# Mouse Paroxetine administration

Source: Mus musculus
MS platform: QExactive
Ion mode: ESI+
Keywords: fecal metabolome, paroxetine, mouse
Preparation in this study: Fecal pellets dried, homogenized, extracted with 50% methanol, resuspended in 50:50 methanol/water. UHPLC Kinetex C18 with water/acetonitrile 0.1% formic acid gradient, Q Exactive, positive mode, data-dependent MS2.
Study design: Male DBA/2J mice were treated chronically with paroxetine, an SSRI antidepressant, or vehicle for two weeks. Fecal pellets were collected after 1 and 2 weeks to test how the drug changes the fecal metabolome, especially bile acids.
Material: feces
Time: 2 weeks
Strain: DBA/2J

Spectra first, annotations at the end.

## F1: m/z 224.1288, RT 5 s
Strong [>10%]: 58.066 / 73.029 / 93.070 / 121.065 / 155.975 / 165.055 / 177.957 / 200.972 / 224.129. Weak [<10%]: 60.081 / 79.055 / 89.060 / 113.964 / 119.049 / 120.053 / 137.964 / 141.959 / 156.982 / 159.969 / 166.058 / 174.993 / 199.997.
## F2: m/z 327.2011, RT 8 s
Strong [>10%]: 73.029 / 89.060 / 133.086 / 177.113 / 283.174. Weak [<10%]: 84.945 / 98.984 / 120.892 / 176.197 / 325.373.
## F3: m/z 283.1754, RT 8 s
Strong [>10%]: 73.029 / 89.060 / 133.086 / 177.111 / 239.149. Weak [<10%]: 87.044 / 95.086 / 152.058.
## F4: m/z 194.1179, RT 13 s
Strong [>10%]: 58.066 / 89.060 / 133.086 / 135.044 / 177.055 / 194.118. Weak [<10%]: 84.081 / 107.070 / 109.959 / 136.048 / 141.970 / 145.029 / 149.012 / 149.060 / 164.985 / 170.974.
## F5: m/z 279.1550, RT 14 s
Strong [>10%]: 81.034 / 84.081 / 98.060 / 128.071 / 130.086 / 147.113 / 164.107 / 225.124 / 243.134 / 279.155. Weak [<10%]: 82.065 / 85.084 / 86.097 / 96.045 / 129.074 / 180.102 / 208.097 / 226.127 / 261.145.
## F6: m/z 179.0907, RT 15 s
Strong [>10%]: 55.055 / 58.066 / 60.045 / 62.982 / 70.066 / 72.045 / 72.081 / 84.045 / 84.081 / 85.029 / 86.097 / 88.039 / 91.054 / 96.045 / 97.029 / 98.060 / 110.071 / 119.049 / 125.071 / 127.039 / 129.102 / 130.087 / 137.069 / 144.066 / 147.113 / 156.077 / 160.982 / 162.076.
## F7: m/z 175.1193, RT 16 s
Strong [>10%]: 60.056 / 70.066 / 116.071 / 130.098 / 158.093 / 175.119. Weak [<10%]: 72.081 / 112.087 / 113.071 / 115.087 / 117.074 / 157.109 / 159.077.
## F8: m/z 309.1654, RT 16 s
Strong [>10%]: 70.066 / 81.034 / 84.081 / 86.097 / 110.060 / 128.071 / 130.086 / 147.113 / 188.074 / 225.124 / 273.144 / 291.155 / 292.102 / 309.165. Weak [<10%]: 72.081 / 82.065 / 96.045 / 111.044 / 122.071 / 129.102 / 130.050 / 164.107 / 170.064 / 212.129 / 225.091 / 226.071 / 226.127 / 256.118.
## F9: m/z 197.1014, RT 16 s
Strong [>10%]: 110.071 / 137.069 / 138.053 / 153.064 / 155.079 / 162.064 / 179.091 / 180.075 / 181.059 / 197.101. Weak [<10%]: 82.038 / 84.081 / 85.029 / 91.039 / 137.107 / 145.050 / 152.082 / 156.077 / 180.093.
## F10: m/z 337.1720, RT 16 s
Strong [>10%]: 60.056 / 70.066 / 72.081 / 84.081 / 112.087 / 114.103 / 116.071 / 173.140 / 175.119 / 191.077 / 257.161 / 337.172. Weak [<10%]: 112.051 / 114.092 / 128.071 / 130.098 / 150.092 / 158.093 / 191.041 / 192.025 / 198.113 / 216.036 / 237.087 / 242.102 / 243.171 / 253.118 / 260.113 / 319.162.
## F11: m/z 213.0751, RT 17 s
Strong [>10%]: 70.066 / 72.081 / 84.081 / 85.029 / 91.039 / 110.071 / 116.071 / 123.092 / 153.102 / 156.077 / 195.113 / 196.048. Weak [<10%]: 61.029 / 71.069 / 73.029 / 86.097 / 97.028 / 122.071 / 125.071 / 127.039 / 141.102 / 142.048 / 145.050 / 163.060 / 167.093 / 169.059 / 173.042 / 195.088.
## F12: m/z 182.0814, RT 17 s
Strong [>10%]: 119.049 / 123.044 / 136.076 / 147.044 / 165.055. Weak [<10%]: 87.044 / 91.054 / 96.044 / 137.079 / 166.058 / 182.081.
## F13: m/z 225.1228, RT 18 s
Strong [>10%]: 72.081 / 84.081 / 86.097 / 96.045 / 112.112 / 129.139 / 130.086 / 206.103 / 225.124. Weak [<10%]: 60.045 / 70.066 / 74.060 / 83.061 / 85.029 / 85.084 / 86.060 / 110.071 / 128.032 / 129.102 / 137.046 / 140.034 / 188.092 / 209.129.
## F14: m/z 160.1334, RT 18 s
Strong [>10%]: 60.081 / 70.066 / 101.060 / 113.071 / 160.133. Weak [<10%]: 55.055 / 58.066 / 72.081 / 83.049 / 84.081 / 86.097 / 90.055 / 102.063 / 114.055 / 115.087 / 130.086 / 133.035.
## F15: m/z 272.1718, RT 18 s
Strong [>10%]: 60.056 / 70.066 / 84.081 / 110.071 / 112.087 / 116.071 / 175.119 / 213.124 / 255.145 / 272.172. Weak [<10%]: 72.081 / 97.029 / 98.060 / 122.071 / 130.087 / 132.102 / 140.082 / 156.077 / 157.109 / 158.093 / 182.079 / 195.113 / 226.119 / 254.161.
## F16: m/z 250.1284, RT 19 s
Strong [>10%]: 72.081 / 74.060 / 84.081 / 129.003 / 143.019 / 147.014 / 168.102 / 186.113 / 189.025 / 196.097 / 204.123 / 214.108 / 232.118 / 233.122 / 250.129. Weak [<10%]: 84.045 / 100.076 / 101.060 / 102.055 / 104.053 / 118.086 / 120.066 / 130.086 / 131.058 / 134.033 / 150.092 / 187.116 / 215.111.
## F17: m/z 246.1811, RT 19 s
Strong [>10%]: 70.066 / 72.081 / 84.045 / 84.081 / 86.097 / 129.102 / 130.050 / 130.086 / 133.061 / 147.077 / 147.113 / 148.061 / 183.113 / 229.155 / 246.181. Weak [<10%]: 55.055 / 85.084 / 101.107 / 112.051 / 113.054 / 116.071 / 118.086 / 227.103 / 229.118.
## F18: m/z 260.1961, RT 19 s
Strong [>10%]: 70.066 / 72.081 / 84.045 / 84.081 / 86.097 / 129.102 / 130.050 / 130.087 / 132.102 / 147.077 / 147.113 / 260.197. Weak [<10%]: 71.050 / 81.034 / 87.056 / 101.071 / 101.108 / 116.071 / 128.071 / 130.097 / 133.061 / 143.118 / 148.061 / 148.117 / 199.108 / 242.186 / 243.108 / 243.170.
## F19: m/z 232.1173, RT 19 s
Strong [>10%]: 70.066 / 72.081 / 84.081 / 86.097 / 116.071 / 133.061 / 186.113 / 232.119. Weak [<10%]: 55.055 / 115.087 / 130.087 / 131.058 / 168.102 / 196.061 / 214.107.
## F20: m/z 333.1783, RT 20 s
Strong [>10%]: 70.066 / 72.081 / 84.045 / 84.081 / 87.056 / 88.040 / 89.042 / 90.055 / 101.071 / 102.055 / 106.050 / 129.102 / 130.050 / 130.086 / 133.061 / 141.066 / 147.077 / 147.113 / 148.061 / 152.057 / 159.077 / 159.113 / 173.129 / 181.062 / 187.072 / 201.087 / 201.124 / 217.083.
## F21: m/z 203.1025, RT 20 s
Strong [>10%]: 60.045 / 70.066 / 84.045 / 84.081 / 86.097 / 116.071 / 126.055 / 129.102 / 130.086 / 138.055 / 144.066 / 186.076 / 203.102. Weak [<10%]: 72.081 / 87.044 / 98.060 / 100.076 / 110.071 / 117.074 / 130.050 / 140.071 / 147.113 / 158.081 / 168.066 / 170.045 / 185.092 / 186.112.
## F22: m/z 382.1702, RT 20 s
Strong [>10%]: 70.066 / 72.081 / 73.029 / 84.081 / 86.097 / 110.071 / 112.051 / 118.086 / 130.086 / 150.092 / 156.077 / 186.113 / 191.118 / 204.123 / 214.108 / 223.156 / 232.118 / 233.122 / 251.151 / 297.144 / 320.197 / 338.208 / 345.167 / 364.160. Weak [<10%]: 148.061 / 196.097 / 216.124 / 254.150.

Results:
F1 (224.1288): Ion formula C12H18NO3+; adduct and structure open. (p = 1.00).
Fragment ions: 58.066 = C3H8N+ | 60.081 = C3H10N+ | 73.029 = C3H5O2+ | 79.055 = C6H7+ | 93.070 = C7H9+ | 119.049 = C8H7O+ | 121.065 = C8H9O+ | 165.055 = C9H9O3+ | 224.129 = precursor
F2 (327.2011): heptaethylene glycol, OCCOCCOCCOCCOCCOCCOCCO; C14H30O8, [M+H]+. No standard was run.
Fragment ions: 73.029 = C3H5O2+ | 89.060 = C4H9O2+ | 133.086 = C6H13O3+ | 177.113 = C8H17O4+ | 283.174 = C12H27O7+
Chance of each structure for C14H30O8 [M+H]+: heptaethylene glycol, OCCOCCOCCOCCOCCOCCOCCO 98% | something else 2%
F3 (283.1754): C12H26O7, seen as [M+H]+. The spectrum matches Hexaethylene glycol, OCCOCCOCCOCCOCCOCCO (MSI level 2). Co-elutes with F2, which gives this ion as a fragment: possibly formed in the source.
Fragment ions: 87.044 = C4H7O2+ | 89.060 = C4H9O2+ | 133.086 = C6H13O3+ | 177.111 = C8H17O4+ | 239.149 = C10H23O6+
F4 (194.1179): Ion formula C11H16NO2+; adduct and structure open. (p = 0.93).
Fragment ions: 58.066 = C3H8N+ | 84.081 = C5H10N+ | 135.044 = C8H7O2+ | 149.060 = C9H9O2+ | 194.118 = precursor
Chance of each structure for C11H16NO2 [M]+: (4-carboxyphenyl)methyl-trimethylazanium, C[N+](C)(C)Cc1ccc(C(=O)O)cc1 10% | something else 90%
F5 (279.1550): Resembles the [M+H]+ spectrum of fructosyl-lysine (NC(CCCCNCC(=O)C(O)C(O)C(O)CO)C(=O)O, m/z 309.1656); the precursor differs by -CH2O. So [M+H]+ of C11H22N2O6. The formula is firmer than the structure.
Fragment ions: 81.034 = C5H5O+ | 82.065 = C5H8N+ | 84.081 = C5H10N+ | 86.097 = C5H12N+ | 96.045 = C5H6NO+ | 98.060 = C5H8NO+ | 128.071 = C6H10NO2+ | 130.086 = C6H12NO2+ | 147.113 = C6H15N2O2+ | 164.107 = C10H14NO+ | 180.102 = C10H14NO2+ | 208.097 = C11H14NO3+ | 225.124 = C11H17N2O3+ | 243.134 = C11H19N2O4+ | 261.145 = C11H21N2O5+ | 279.155 = precursor
F6 (179.0907): Ion formula C6H12N4NaO+; adduct and structure open. This ion alone may not settle the call.
Fragment ions: 55.055 = C4H7+ | 58.066 = C3H8N+ | 60.045 = C2H6NO+ | 70.066 = C4H8N+ | 72.045 = C3H6NO+ | 72.081 = C4H10N+ | 84.045 = C4H6NO+ | 84.081 = C5H10N+ | 86.097 = C5H12N+ | 96.045 = C5H6NO+ | 98.060 = C5H8NO+ | 110.071 = C5H8N3+ | 125.071 = C6H9N2O+ | 137.069 = C5H10N2NaO+
F7 (175.1193): [M+H]+, C6H14N4O2, N=C(N)NCCCC(N)C(=O)O, Arginine [level 2] May be an in-source fragment of F10.
Fragment ions: 70.066 = C4H8N+ | 72.081 = C4H10N+ | 112.087 = C5H10N3+ | 113.071 = C5H9N2O+ | 115.087 = C5H11N2O+ | 116.071 = C5H10NO2+ | 130.098 = C5H12N3O+ | 157.109 = C6H13N4O+ | 158.093 = C6H12N3O2+ | 175.119 = precursor
F8 (309.1654): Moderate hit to fructosyl-lysine, NC(CCCCNCC(=O)C(O)C(O)C(O)CO)C(=O)O; C12H24N2O7 as [M+H]+. The formula is firmer than the structure.
Fragment ions: 81.034 = C5H5O+ | 82.065 = C5H8N+ | 84.081 = C5H10N+ | 86.097 = C5H12N+ | 96.045 = C5H6NO+ | 110.060 = C6H8NO+ | 111.044 = C6H7O2+ | 128.071 = C6H10NO2+ | 130.086 = C6H12NO2+ | 147.113 = C6H15N2O2+ | 164.107 = C10H14NO+ | 212.129 = C11H18NO3+ | 225.124 = C11H17N2O3+ | 256.118 = C12H18NO5+ | 273.144 = C12H21N2O5+ | 291.155 = C12H23N2O6+ | 309.165 = precursor
F9 (197.1014): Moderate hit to Arginine, N=C(N)NCCCC(N)C(=O)O; C6H14N4O2 as [M+Na]+. The formula is firmer than the structure.
Fragment ions: 110.071 = C5H8N3+ | 137.069 = C5H10N2NaO+ | 138.053 = C5H9NNaO2+ | 155.079 = C5H12N2NaO2+ | 156.077 = C6H10N3O2+ | 179.091 = C6H12N4NaO+ | 180.075 = C6H11N3NaO2+ | 197.101 = precursor
F10 (337.1720): C12H25N4O7+; most likely C12H24N4O7 as [M+H]+. No structure assigned. (p = 0.96).
Fragment ions: 70.066 = C4H8N+ | 72.081 = C4H10N+ | 84.081 = C5H10N+ | 112.051 = C4H6N3O+ | 112.087 = C5H10N3+ | 114.103 = C5H12N3+ | 116.071 = C5H10NO2+ | 128.071 = C6H10NO2+ | 130.098 = C5H12N3O+ | 150.092 = C9H12NO+ | 158.093 = C6H12N3O2+ | 173.140 = C7H17N4O+ | 175.119 = C6H15N4O2+ | 191.041 = C4H7N4O5+ | 191.077 = C5H11N4O4+ | 192.025 = C4H6N3O6+ | 198.113 = C10H16NO3+ | 237.087 = C11H13N2O4+ | 242.102 = C11H16NO5+ | 257.161 = C11H21N4O3+ | 260.113 = C11H18NO6+ | 319.162 = C12H23N4O6+ | 337.172 = precursor
Chance of each structure for C12H24N4O7 [M+H]+: N2-Fructopyranosylarginine, N=C(N)NCCCC(NCC1(O)OCC(O)C(O)C1O)C(=O)O 22% | NC(N)=NCCCC(NCC(=O)C(O)C(O)C(O)CO)C(=O)O 9% | NC(N)=NCCCC(NC1C(O)OC(CO)C(O)C1O)C(=O)O 5% | something else 64%
F11 (213.0751): C6H14KN4O2+; most likely C6H14N4O2 as [M+K]+. No structure assigned.
Fragment ions: 61.029 = C2H5O2+ | 70.066 = C4H8N+ | 72.081 = C4H10N+ | 73.029 = C3H5O2+ | 84.081 = C5H10N+ | 85.029 = C4H5O2+ | 86.097 = C5H12N+ | 110.071 = C5H8N3+ | 116.071 = C5H10NO2+ | 122.071 = C6H8N3+ | 125.071 = C6H9N2O+ | 156.077 = C6H10N3O2+ | 196.048 = C6H11KN3O2+
Chance of each structure for C6H14N4O2 [M+K]+: Arginine, NC(N)=NCCCC(N)C(=O)O 31% | something else 69%
F12 (182.0814): [M+H]+ of Tyrosine (C9H11NO3); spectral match. NC(Cc1ccc(O)cc1)C(=O)O.
Fragment ions: 91.054 = C7H7+ | 119.049 = C8H7O+ | 123.044 = C7H7O2+ | 136.076 = C8H10NO+ | 147.044 = C9H7O2+ | 165.055 = C9H9O3+ | 182.081 = precursor
F13 (225.1228): Ion formula C11H17N2O3+; adduct and structure open. (p = 0.98).
Fragment ions: 60.045 = C2H6NO+ | 70.066 = C4H8N+ | 72.081 = C4H10N+ | 74.060 = C3H8NO+ | 83.061 = C4H7N2+ | 84.081 = C5H10N+ | 85.029 = C4H5O2+ | 86.060 = C4H8NO+ | 86.097 = C5H12N+ | 96.045 = C5H6NO+ | 112.112 = C7H14N+ | 129.102 = C6H13N2O+ | 130.086 = C6H12NO2+ | 140.034 = C6H6NO3+ | 225.124 = precursor
Chance of each structure: 2-amino-6-(3-hydroxypyridin-1-ium-1-yl)hexanoic acid, NC(CCCC[n+]1cccc(O)c1)C(=O)O as [M]+ 9% | NC(CCCCN=Cc1ccco1)C(=O)O as [M+H]+ (in silico) 3% | something else 88%
F14 (160.1334): Ion formula C8H18NO2+; adduct and structure open.
Fragment ions: 55.055 = C4H7+ | 58.066 = C3H8N+ | 60.081 = C3H10N+ | 70.066 = C4H8N+ | 72.081 = C4H10N+ | 83.049 = C5H7O+ | 84.081 = C5H10N+ | 86.097 = C5H12N+ | 90.055 = C3H8NO2+ | 101.060 = C5H9O2+ | 130.086 = C6H12NO2+ | 160.133 = precursor
F15 (272.1718): [M+H]+ of C11H21N5O3. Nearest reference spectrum Prolylarginine, N=C(N)NCCCC(NC(=O)C1CCCN1)C(=O)O; the fit is partial, so an isomer is as likely.
Fragment ions: 70.066 = C4H8N+ | 72.081 = C4H10N+ | 84.081 = C5H10N+ | 98.060 = C5H8NO+ | 110.071 = C5H8N3+ | 112.087 = C5H10N3+ | 116.071 = C5H10NO2+ | 130.087 = C6H12NO2+ | 140.082 = C6H10N3O+ | 156.077 = C6H10N3O2+ | 157.109 = C6H13N4O+ | 158.093 = C6H12N3O2+ | 175.119 = C6H15N4O2+ | 195.113 = C10H15N2O2+ | 213.124 = C10H17N2O3+ | 226.119 = C10H16N3O3+ | 254.161 = C11H20N5O2+ | 255.145 = C11H19N4O3+ | 272.172 = precursor
F16 (250.1284): C10H20NO6+; most likely C10H19NO6 as [M+H]+. No structure assigned. (p = 0.89).
Fragment ions: 72.081 = C4H10N+ | 74.060 = C3H8NO+ | 84.045 = C4H6NO+ | 84.081 = C5H10N+ | 100.076 = C5H10NO+ | 101.060 = C5H9O2+ | 102.055 = C4H8NO2+ | 118.086 = C5H12NO2+ | 130.086 = C6H12NO2+ | 150.092 = C9H12NO+ | 168.102 = C9H14NO2+ | 186.113 = C9H16NO3+ | 196.097 = C10H14NO3+ | 204.123 = C9H18NO4+ | 214.108 = C10H16NO4+ | 232.118 = C10H18NO5+ | 250.129 = precursor
Chance of each structure for C10H19NO6 [M+H]+: CC(C)C(NCC1(O)OCC(O)C1O)C(=O)O (in silico) 12% | CC(C)C(NCC(=O)C(O)C(O)CO)C(=O)O 8% | something else 80%
F17 (246.1811): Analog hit: Lysyl-Isoleucine | CCC(C)C(NC(=O)C(N)CCCCN)C(=O)O | [M+H]+ | delta -14.0157 | -CH2. Likely C11H23N3O3, observed as [M+H]+. Most simply one CH2 fewer (demethylated form or lower homolog), position undetermined. Treat the relationship as a lead only.
Fragment ions: 55.055 = C4H7+ | 70.066 = C4H8N+ | 72.081 = C4H10N+ | 84.045 = C4H6NO+ | 84.081 = C5H10N+ | 86.097 = C5H12N+ | 101.107 = C5H13N2+ | 116.071 = C5H10NO2+ | 118.086 = C5H12NO2+ | 129.102 = C6H13N2O+ | 130.050 = C5H8NO3+ | 130.086 = C6H12NO2+ | 133.061 = C4H9N2O3+ | 147.077 = C5H11N2O3+ | 147.113 = C6H15N2O2+ | 229.155 = C11H21N2O3+ | 246.181 = precursor
F18 (260.1961): C12H26N3O3+; most likely C12H25N3O3 as [M+H]+. No structure assigned. Likely class: Carboxylic acids and derivatives.
Fragment ions: 70.066 = C4H8N+ | 71.050 = C4H7O+ | 72.081 = C4H10N+ | 81.034 = C5H5O+ | 84.045 = C4H6NO+ | 84.081 = C5H10N+ | 86.097 = C5H12N+ | 87.056 = C3H7N2O+ | 101.071 = C4H9N2O+ | 101.108 = C5H13N2+ | 116.071 = C5H10NO2+ | 128.071 = C6H10NO2+ | 129.102 = C6H13N2O+ | 130.050 = C5H8NO3+ | 130.087 = C6H12NO2+ | 130.097 = C5H12N3O+ | 132.102 = C6H14NO2+ | 133.061 = C4H9N2O3+ | 143.118 = C7H15N2O+ | 147.077 = C5H11N2O3+ | 147.113 = C6H15N2O2+ | 242.186 = C12H24N3O2+ | 243.170 = C12H23N2O3+ | 260.197 = precursor
Chance of each structure for C12H25N3O3 [M+H]+: leucyllysine, CC(C)CC(N)C(=O)NC(CCCCN)C(=O)O 13% | isoleucyl-lysine, CCC(C)C(N)C(=O)NC(CCCCN)C(=O)O 4% | something else 83%
F19 (232.1173): Ion formula C10H18NO5+; adduct and structure open. Likely class: Carboxylic acids and derivatives. (p = 0.99).
Fragment ions: 55.055 = C4H7+ | 70.066 = C4H8N+ | 72.081 = C4H10N+ | 84.081 = C5H10N+ | 86.097 = C5H12N+ | 116.071 = C5H10NO2+ | 130.087 = C6H12NO2+ | 168.102 = C9H14NO2+ | 186.113 = C9H16NO3+ | 214.107 = C10H16NO4+ | 232.119 = precursor
F20 (333.1783): C13H25N4O6+; most likely C13H24N4O6 as [M+H]+. No structure assigned. (p = 0.98).
Fragment ions: 70.066 = C4H8N+ | 72.081 = C4H10N+ | 84.045 = C4H6NO+ | 84.081 = C5H10N+ | 87.056 = C3H7N2O+ | 88.040 = C3H6NO2+ | 90.055 = C3H8NO2+ | 101.071 = C4H9N2O+ | 102.055 = C4H8NO2+ | 106.050 = C3H8NO3+ | 129.102 = C6H13N2O+ | 130.050 = C5H8NO3+ | 130.086 = C6H12NO2+ | 133.061 = C4H9N2O3+ | 141.066 = C6H9N2O2+ | 147.077 = C5H11N2O3+ | 147.113 = C6H15N2O2+ | 148.061 = C5H10NO4+ | 159.077 = C6H11N2O3+ | 159.113 = C7H15N2O2+ | 173.129 = C8H17N2O2+ | 181.062 = C8H9N2O3+ | 187.072 = C7H11N2O4+ | 201.087 = C8H13N2O4+ | 201.124 = C9H17N2O3+ | 217.083 = C8H13N2O5+
F21 (203.1025): Ion formula C8H15N2O4+; adduct and structure open. (p = 1.00).
Fragment ions: 60.045 = C2H6NO+ | 70.066 = C4H8N+ | 72.081 = C4H10N+ | 84.045 = C4H6NO+ | 84.081 = C5H10N+ | 86.097 = C5H12N+ | 87.044 = C4H7O2+ | 98.060 = C5H8NO+ | 100.076 = C5H10NO+ | 116.071 = C5H10NO2+ | 126.055 = C6H8NO2+ | 129.102 = C6H13N2O+ | 130.050 = C5H8NO3+ | 130.086 = C6H12NO2+ | 138.055 = C7H8NO2+ | 140.071 = C7H10NO2+ | 144.066 = C6H10NO3+ | 147.113 = C6H15N2O2+ | 158.081 = C7H12NO3+ | 168.066 = C8H10NO3+ | 185.092 = C8H13N2O3+ | 186.076 = C8H12NO4+ | 203.102 = precursor
F22 (382.1702): C15H28NO10+; most likely C15H27NO10 as [M+H]+. No structure assigned. (p = 0.94).
Fragment ions: 70.066 = C4H8N+ | 72.081 = C4H10N+ | 73.029 = C3H5O2+ | 84.081 = C5H10N+ | 86.097 = C5H12N+ | 118.086 = C5H12NO2+ | 130.086 = C6H12NO2+ | 148.061 = C5H10NO4+ | 150.092 = C9H12NO+ | 186.113 = C9H16NO3+ | 196.097 = C10H14NO3+ | 204.123 = C9H18NO4+ | 214.108 = C10H16NO4+ | 216.124 = C10H18NO4+ | 223.156 = C13H21NO2+• | 232.118 = C10H18NO5+ | 251.151 = C14H21NO3+• | 364.160 = C15H26NO9+
